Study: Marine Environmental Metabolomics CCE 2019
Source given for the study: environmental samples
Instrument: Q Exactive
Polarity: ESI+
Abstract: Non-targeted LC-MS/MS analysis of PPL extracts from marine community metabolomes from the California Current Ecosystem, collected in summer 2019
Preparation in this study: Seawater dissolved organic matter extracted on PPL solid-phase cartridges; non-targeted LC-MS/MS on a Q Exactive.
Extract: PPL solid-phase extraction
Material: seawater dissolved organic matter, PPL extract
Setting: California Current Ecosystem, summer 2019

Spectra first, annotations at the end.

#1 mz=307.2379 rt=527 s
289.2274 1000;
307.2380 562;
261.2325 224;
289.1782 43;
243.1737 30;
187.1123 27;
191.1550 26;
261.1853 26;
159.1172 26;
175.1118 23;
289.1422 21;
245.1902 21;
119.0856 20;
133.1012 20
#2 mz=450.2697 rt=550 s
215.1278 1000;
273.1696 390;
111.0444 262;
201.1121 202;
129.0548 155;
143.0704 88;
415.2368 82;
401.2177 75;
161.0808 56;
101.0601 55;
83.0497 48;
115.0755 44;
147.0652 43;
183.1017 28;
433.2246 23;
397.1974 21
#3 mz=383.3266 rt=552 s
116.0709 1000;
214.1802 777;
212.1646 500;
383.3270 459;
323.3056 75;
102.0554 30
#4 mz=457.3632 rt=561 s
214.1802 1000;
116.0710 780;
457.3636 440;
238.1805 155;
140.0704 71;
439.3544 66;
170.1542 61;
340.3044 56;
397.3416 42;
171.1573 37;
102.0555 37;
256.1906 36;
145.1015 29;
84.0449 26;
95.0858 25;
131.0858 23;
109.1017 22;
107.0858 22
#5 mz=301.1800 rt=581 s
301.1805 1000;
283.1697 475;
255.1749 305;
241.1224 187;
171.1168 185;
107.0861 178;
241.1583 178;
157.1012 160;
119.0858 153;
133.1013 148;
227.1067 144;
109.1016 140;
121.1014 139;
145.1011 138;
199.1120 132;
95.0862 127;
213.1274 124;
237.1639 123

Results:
1 (307.2379): Ion C18H31N2O2+, likely [M+H]+ of C18H30N2O2; structure open.
2 (450.2697): Ion C21H40NO9+, likely [M+NH4]+ of C21H36O9; structure open.
3 (383.3266): Tentative composition C22H43N2O3+. Likely class: Carboxylic acids and derivatives.
4 (457.3632): Ion C25H49N2O5+, likely [M+H]+ of C25H48N2O5; structure open.
5 (301.1800): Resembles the [M+H-2H2O]+ spectrum of a known compound (C=C1C(=O)OC2C1CCC(C)C(CCC(=O)O)C2(C)O, m/z 247.1329); the precursor differs by +C4H6. That gives C19H25O3+. The formula is firmer than the structure.
